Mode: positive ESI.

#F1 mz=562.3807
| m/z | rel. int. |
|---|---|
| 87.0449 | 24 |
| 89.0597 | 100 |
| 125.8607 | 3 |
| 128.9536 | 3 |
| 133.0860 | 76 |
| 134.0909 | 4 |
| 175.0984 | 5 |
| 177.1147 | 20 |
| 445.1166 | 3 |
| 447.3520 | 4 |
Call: Ion C25H56NO12+, likely [M+NH4]+ of C25H52O12; structure open. (p = 0.96). Retention 2.8 min.
Fragment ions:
- 87.0449 = C4H7O2+
- 89.0597 = C4H9O2+
- 133.0860 = C6H13O3+
- 177.1147 = C11H15NO+•
Chance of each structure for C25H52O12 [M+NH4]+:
- CC(C)OCCOCCOCCOCCOCCOCCOCCOCCOCCOCCOCCO (6%)
- CCOCCOCCOCCOCCOCCOCCOCCOCCOCCOCCOCCOC (5%)
- CC(COCCOCCOCCOCCOCCO)OCC(C)OCC(C)OCCOCCOCCO (in silico) (4%)
- not listed (85%)

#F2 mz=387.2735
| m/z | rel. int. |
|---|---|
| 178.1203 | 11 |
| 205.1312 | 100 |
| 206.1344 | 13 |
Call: Ion formula C20H36N4NaO2+; adduct and structure open. (p = 0.98). Retention 2.9 min.
Fragment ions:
- 178.1203 = C9H17NNaO+
- 205.1312 = C10H18N2NaO+

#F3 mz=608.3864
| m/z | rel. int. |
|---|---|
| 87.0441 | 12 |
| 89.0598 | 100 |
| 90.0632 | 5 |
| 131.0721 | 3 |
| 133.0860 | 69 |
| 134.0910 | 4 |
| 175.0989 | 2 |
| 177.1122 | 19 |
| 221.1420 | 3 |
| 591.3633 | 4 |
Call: Level 2: HO-PEG13-OH | C26H54O14 | [M+NH4]+ | OCCOCCOCCOCCOCCOCCOCCOCCOCCOCCOCCOCCOCCO. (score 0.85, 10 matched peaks). Retention 2.4 min.
Fragment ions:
- 87.0441 = C4H7O2+
- 89.0598 = C4H9O2+ from *CCOCCO
- 133.0860 = C6H13O3+ from *CCOCCOCCO
- 177.1122 = C8H17O4+ from *CCOCCOCCOCCO

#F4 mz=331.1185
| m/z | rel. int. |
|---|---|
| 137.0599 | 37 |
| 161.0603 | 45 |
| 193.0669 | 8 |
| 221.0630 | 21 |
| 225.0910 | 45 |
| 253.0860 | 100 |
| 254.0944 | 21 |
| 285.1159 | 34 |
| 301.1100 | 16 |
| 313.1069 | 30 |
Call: Ion C18H19O6+, likely [M+H]+ of C18H18O6; structure open. (p = 0.97). Retention 3.2 min.
Fragment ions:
- 137.0599 = C8H9O2+
- 161.0603 = C10H9O2+
- 225.0910 = C15H13O2+
- 253.0860 = C16H13O3+ loss of C2H6O3
- 254.0944 = C16H14O3+•
- 313.1069 = C18H17O5+ loss of H2O
Chance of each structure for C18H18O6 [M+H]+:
- Ficusal, COc1cc(C2Oc3c(OC)cc(C=O)cc3C2CO)ccc1O (34%)
- COc1cc(O)cc(C2Oc3c(OC)cc(C=O)cc3C2CO)c1 (5%)
- 3,4-bis(4-hydroxy-3-methoxyphenyl)oxolan-2-one, COc1cc(C2COC(=O)C2c2ccc(O)c(OC)c2)ccc1O (5%)
- not listed (56%)

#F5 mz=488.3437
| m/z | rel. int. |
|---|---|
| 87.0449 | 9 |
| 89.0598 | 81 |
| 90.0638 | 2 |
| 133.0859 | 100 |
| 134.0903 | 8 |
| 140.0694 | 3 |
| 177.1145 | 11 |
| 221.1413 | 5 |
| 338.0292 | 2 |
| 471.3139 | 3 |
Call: Ion C22H50NO10+, likely [M+NH4]+ of C22H46O10; structure open. (p = 0.98). Retention 2.9 min.
Fragment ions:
- 87.0449 = C4H7O2+
- 89.0598 = C4H9O2+
- 133.0859 = C6H13O3+
- 177.1145 = C11H15NO+•
Chance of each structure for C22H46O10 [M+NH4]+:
- CCCCC(O)COCCOCCOCCOCCOCCOCCOCCOCCO (17%)
- CC(C)CC(O)COCCOCCOCCOCCOCCOCCOCCOCCO (4%)
- CCC(C)C(O)COCCOCCOCCOCCOCCOCCOCCOCCO (4%)
- CCCCOCCOCCOCCOCCOCCOCCOCCOCCOCCO (4%)
- not listed (71%)

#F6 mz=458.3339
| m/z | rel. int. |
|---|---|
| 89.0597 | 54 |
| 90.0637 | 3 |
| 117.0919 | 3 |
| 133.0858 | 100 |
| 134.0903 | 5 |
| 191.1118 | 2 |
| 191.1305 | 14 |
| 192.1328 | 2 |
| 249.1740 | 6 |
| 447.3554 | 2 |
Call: Ion C21H48NO9+, likely [M+NH4]+ of C21H44O9; structure open. (p = 0.95). Retention 3.1 min.
Fragment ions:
- 89.0597 = C4H9O2+
- 133.0858 = C6H13O3+
- 191.1305 = C12H17NO+•
Chance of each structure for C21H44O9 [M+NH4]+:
- CC(CO)OCC(C)OCC(C)OCC(C)OCC(C)OCCOCCOCCO (in silico) (9%)
- CC(O)COC(C)COC(C)COC(C)COC(C)COCCOCCOCCO (in silico) (4%)
- not listed (87%)

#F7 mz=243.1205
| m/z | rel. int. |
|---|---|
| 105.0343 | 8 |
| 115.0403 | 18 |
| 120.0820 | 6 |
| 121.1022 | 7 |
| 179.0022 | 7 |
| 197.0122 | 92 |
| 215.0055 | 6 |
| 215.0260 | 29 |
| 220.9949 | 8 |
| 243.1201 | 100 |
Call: No confident match or formula. Retention 2.5 min.

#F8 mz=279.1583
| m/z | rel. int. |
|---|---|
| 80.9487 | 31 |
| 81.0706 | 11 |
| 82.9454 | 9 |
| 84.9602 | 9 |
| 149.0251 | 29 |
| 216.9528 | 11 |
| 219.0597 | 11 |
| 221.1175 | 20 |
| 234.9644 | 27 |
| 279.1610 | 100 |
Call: No annotation. Retention 3.0 min.

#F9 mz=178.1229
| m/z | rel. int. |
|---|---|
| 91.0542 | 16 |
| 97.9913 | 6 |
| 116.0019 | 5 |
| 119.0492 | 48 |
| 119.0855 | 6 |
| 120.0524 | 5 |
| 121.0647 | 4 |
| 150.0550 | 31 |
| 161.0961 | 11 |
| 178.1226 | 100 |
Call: Ion formula C11H16NO+; adduct and structure open. (p = 0.96). Retention 2.8 min.
Fragment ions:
- 91.0542 = C7H7+ loss of C4H9NO
- 119.0492 = C8H7O+ loss of C3H9N
- 119.0855 = C9H11+ loss of C2H5NO
- 121.0647 = C8H9O+ loss of C3H7N
- 161.0961 = C11H13O+ loss of NH3
- 178.1226 = precursor

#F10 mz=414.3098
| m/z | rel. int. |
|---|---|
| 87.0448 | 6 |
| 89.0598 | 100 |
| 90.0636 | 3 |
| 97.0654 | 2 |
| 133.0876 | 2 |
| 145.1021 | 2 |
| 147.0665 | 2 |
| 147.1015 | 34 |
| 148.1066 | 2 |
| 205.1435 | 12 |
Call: Ion C19H44NO8+, likely [M+NH4]+ of C19H40O8; structure open. (p = 0.95). Retention 3.0 min.
Fragment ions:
- 87.0448 = C4H7O2+
- 89.0598 = C4H9O2+
- 147.1015 = C7H15O3+
- 205.1435 = C10H21O4+

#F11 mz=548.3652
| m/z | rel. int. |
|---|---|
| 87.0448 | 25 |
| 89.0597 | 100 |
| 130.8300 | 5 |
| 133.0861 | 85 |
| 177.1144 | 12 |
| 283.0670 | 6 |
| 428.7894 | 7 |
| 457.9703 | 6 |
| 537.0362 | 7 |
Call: Ion C24H54NO12+, likely [M+NH4]+ of C24H50O12; structure open. (p = 0.92). Retention 2.7 min.
Fragment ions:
- 87.0448 = C4H7O2+
- 89.0597 = C4H9O2+
- 133.0861 = C6H13O3+
- 177.1144 = C11H15NO+•
- 283.0670 = C9H15O10+
Chance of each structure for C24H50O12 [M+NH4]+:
- CCOCCOCCOCCOCCOCCOCCOCCOCCOCCOCCOCCO (in silico) (13%)
- not listed (87%)

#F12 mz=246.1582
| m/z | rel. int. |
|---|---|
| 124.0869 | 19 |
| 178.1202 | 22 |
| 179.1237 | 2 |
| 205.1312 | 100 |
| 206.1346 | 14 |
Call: Ion formula C12H21N3NaO+; adduct and structure open. Another ion of the same compound would help confirm this. (p = 0.92). Retention 2.9 min.
Fragment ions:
- 124.0869 = C6H10N3+
- 178.1202 = C9H17NNaO+ loss of C3H4N2
- 205.1312 = C10H18N2NaO+ loss of C2H3N

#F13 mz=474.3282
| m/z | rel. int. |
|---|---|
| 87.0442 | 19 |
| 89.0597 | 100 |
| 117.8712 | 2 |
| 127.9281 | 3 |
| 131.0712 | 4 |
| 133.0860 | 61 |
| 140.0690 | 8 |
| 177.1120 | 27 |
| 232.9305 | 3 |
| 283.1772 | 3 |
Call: Ion C21H48NO10+, likely [M+NH4]+ of C21H44O10; structure open. (p = 0.95). Retention 2.7 min.
Fragment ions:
- 87.0442 = C4H7O2+
- 89.0597 = C4H9O2+
- 131.0712 = C6H11O3+
- 133.0860 = C6H13O3+
- 177.1120 = C8H17O4+
Chance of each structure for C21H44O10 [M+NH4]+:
- CCCOCCOCCOCCOCCOCCOCCOCCOCCOCCO (10%)
- CC(O)COC(C)COC(C)COCCOCCOCCOCCOCCOCCO (in silico) (8%)
- CC(CO)OCC(C)OCC(C)OCCOCCOCCOCCOCCOCCO (in silico) (7%)
- CC(C)OCCOCCOCCOCCOCCOCCOCCOCCOCCO (3%)
- not listed (72%)

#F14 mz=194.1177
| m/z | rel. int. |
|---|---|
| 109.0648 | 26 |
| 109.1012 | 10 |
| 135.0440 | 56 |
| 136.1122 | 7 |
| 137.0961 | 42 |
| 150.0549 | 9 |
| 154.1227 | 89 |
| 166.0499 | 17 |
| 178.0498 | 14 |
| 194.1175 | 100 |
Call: Ion formula C11H16NO2+; adduct and structure open. (p = 0.99). Retention 2.3 min.
Fragment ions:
- 109.0648 = C7H9O+ loss of C4H7NO
- 109.1012 = C8H13+ loss of C3H3NO2
- 135.0440 = C8H7O2+ loss of C3H9N
- 136.1122 = C9H14N+ loss of C2H2O2
- 137.0961 = C9H13O+ loss of C2H3NO
- 150.0549 = C8H8NO2+ loss of C3H8
- 194.1175 = precursor

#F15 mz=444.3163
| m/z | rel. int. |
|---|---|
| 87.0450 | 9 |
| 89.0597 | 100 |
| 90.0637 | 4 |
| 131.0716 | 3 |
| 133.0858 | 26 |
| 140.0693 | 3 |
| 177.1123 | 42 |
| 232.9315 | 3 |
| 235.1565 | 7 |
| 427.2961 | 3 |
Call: Ion C20H46NO9+, likely [M+NH4]+ of C20H42O9; structure open. (p = 0.98). Retention 2.8 min.
Fragment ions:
- 87.0450 = C4H7O2+
- 89.0597 = C4H9O2+
- 133.0858 = C6H13O3+
- 177.1123 = C8H17O4+
Chance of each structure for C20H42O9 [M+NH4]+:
- CC(O)COC(C)COC(C)COC(C)COCCOCCOCCOCCO (in silico) (12%)
- CC(CO)OCC(C)OCC(C)OCC(C)OCCOCCOCCOCCO (in silico) (9%)
- not listed (79%)

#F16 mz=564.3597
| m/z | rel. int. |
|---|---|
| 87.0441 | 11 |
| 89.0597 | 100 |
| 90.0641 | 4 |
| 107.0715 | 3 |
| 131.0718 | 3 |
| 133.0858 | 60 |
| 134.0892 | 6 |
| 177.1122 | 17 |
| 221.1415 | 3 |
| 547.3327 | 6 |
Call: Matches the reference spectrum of dodecaethylene glycol. Formula C24H50O13, ion [M+NH4]+, structure OCCOCCOCCOCCOCCOCCOCCOCCOCCOCCOCCOCCO. Isomers are not excluded. Retention 2.4 min.
Fragment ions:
- 87.0441 = C4H7O2+
- 89.0597 = C4H9O2+ from *CCOCCO
- 133.0858 = C6H13O3+ from *CCOCCOCCO
- 177.1122 = C8H17O4+ from *CCOCCOCCOCCO
- 547.3327 = C24H51O13+ loss of NH3

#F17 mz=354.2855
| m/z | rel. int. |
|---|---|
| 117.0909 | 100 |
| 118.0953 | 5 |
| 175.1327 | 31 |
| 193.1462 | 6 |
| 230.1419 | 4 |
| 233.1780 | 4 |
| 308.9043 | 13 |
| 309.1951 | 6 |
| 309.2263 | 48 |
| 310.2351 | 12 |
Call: Ion C17H40NO6+, likely [M+NH4]+ of C17H36O6; structure open. (p = 0.95). Retention 2.8 min.
Fragment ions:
- 117.0909 = C6H13O2+
- 175.1327 = C9H19O3+
- 309.2263 = C15H33O6+ loss of C2H7N
Chance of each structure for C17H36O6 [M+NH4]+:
- CCOCC(C)OCC(C)OCC(C)OCC(C)OCC(C)O (43%)
- CCOC(C)COC(C)COC(C)COC(C)COC(C)CO (11%)
- CCOCCCOCCCOCCCOCCCOCCCO (in silico) (3%)
- not listed (43%)

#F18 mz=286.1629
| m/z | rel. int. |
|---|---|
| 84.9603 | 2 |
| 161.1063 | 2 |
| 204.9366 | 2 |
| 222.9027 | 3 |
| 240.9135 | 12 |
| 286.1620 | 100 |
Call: No annotation. Retention 2.2 min.

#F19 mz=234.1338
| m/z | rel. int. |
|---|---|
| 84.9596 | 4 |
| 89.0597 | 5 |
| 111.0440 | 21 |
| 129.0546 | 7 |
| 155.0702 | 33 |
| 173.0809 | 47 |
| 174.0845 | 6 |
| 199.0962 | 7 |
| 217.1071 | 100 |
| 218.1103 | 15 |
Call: Ion formula C10H20NO5+; adduct and structure open. (p = 1.00). Retention 2.3 min.
Fragment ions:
- 89.0597 = C4H9O2+
- 111.0440 = C6H7O2+
- 129.0546 = C6H9O3+
- 155.0702 = C8H11O3+ loss of C2H9NO2
- 173.0809 = C8H13O4+ loss of C2H7NO
- 199.0962 = C10H15O4+ loss of H2O + NH3
- 217.1071 = C10H17O5+ loss of NH3

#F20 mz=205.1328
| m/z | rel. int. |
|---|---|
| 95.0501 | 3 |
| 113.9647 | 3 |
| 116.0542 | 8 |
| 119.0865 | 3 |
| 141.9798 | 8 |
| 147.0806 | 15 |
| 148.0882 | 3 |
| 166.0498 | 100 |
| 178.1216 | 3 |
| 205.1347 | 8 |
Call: Unassigned. Retention 3.1 min.

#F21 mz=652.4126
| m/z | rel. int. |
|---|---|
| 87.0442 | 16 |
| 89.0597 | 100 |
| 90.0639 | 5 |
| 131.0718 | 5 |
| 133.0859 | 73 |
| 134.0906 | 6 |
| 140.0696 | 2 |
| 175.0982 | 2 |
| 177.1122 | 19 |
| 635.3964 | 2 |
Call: C28H58O15, [M+NH4]+: HO-PEG14-OH or an isomer (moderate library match). OCCOCCOCCOCCOCCOCCOCCOCCOCCOCCOCCOCCOCCOCCO. Retention 2.5 min.
Fragment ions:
- 87.0442 = C4H7O2+
- 89.0597 = C4H9O2+
- 133.0859 = C6H13O3+
- 177.1122 = C8H17O4+

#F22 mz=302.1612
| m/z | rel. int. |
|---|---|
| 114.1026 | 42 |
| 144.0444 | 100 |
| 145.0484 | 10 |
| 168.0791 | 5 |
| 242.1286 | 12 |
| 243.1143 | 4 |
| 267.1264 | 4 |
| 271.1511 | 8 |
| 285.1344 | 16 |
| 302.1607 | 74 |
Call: Ion C15H20N5O2+, likely [M+H]+ of C15H19N5O2; structure open. (p = 0.99). Retention 2.5 min.
Fragment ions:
- 114.1026 = C5H12N3+
- 144.0444 = C9H6NO+
- 242.1286 = C14H16N3O+ loss of CH4N2O
- 285.1344 = C15H17N4O2+ loss of NH3
- 302.1607 = precursor
Chance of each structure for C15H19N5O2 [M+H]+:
- N=C(N)NCCCCNC(=O)C(=O)c1c[nH]c2ccccc12 (in silico) (19%)
- not listed (81%)

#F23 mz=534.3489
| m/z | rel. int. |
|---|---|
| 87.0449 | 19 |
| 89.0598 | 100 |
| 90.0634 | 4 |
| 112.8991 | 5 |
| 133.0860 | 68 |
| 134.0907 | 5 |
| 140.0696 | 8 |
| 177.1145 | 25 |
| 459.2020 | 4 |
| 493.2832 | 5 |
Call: Ion formula C23H52NO12+; adduct and structure open. (p = 0.99). Retention 2.5 min.
Fragment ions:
- 87.0449 = C4H7O2+
- 89.0598 = C4H9O2+
- 133.0860 = C6H13O3+
- 177.1145 = C11H15NO+•

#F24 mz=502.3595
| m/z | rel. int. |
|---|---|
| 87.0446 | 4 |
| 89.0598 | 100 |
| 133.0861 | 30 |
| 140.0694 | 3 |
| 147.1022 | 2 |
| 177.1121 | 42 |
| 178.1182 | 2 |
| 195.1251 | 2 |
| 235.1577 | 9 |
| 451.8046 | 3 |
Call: Ion C23H52NO10+, likely [M+NH4]+ of C23H48O10; structure open. (p = 0.92). Retention 3.2 min.
Fragment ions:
- 87.0446 = C4H7O2+
- 89.0598 = C4H9O2+
- 133.0861 = C6H13O3+
- 177.1121 = C8H17O4+
Chance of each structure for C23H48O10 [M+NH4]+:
- CC(CO)OCC(C)OCC(C)OCC(C)OCC(C)OCCOCCOCCOCCO (in silico) (9%)
- CC(O)COC(C)COC(C)COC(C)COC(C)COCCOCCOCCOCCO (in silico) (8%)
- not listed (83%)

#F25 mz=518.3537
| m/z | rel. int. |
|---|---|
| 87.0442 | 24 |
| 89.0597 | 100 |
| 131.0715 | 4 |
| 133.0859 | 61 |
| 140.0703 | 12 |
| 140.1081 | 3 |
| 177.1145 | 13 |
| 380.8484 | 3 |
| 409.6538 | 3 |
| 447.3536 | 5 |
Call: Ion C23H52NO11+, likely [M+NH4]+ of C23H48O11; structure open. (p = 0.95). Retention 2.8 min.
Fragment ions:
- 87.0442 = C4H7O2+
- 89.0597 = C4H9O2+
- 133.0859 = C6H13O3+
- 177.1145 = C11H15NO+•

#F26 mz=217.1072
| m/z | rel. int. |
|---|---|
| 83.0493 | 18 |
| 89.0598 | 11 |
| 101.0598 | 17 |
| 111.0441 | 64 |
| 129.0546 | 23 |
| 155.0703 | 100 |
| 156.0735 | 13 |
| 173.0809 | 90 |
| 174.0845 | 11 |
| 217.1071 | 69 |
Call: Ion formula C10H17O5+; adduct and structure open. (p = 0.99). Retention 2.3 min.
Fragment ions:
- 83.0493 = C5H7O+
- 89.0598 = C4H9O2+
- 101.0598 = C5H9O2+
- 111.0441 = C6H7O2+
- 129.0546 = C6H9O3+ loss of C4H8O2
- 155.0703 = C8H11O3+ loss of C2H6O2
- 173.0809 = C8H13O4+ loss of C2H4O
- 217.1071 = precursor

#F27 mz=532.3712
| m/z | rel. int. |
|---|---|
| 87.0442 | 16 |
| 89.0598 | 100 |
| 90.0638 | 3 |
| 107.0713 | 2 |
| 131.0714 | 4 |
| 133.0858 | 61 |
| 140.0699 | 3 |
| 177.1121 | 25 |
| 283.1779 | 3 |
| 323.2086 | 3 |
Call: Ion C24H54NO11+, likely [M+NH4]+ of C24H50O11; structure open. (p = 0.96). Retention 3.0 min.
Fragment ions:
- 87.0442 = C4H7O2+
- 89.0598 = C4H9O2+
- 133.0858 = C6H13O3+
- 177.1121 = C8H17O4+
Chance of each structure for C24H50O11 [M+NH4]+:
- CC(CO)OCC(C)OCC(C)OCC(C)OCCOCCOCCOCCOCCOCCO (in silico) (8%)
- CCCCOCCOCCOCCOCCOCCOCCOCCOCCOCCOCCO (8%)
- CCC(C)OCCOCCOCCOCCOCCOCCOCCOCCOCCOCCO (4%)
- not listed (80%)

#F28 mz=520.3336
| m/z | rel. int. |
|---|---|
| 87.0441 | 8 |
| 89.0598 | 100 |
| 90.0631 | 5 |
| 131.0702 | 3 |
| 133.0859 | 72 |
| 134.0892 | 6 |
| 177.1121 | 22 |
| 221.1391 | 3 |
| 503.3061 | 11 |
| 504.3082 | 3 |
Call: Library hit: undecaethylene glycol; C22H46O12; [M+NH4]+; OCCOCCOCCOCCOCCOCCOCCOCCOCCOCCOCCO. Retention 2.3 min.
Fragment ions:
- 87.0441 = C4H7O2+
- 89.0598 = C4H9O2+ from *CCOCCO
- 131.0702 = C6H11O3+
- 133.0859 = C6H13O3+ from *CCOCCOCCO
- 177.1121 = C8H17O4+ from *CCOCCOCCOCCO
- 221.1391 = C10H21O5+ from *CCOCCOCCOCCOCCO
- 503.3061 = C22H47O12+ loss of NH3

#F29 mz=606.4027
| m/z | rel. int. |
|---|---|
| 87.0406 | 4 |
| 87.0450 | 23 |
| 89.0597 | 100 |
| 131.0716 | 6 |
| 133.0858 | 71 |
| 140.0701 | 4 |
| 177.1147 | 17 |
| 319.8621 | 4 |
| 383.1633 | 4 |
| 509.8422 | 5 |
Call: Ion C27H60NO13+, likely [M+NH4]+ of C27H56O13; structure open. (p = 0.96). Retention 2.9 min.
Fragment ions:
- 87.0450 = C4H7O2+
- 89.0597 = C4H9O2+
- 133.0858 = C6H13O3+
- 177.1147 = C11H15NO+•

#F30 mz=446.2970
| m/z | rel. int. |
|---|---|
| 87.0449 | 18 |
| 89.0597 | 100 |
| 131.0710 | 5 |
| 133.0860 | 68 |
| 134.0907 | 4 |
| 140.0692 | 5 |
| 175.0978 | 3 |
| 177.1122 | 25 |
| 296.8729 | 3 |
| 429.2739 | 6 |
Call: Ion C19H44NO10+, likely [M+NH4]+ of C19H40O10; structure open. (p = 0.98). Retention 2.3 min.
Fragment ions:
- 87.0449 = C4H7O2+
- 89.0597 = C4H9O2+
- 131.0710 = C6H11O3+
- 133.0860 = C6H13O3+
- 177.1122 = C8H17O4+
Chance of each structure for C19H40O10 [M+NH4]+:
- CC(O)COCCOCCOCCOCCOCCOCCOCCOCCO (27%)
- CC(CO)OCCOCCOCCOCCOCCOCCOCCOCCO (in silico) (9%)
- nonaethylene glycol monomethyl ether, COCCOCCOCCOCCOCCOCCOCCOCCOCCO (7%)
- OCCCOCCOCCOCCOCCOCCOCCOCCOCCO (in silico) (4%)
- not listed (53%)

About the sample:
Organism or sample type: Zea mays with Bacillus subtilis
Mass spectrometer: Q-Exactive
Preparation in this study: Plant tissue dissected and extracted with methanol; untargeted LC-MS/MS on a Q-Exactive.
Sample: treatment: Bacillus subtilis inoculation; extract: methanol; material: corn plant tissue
Dataset: Corn-Bacillus Interaction V
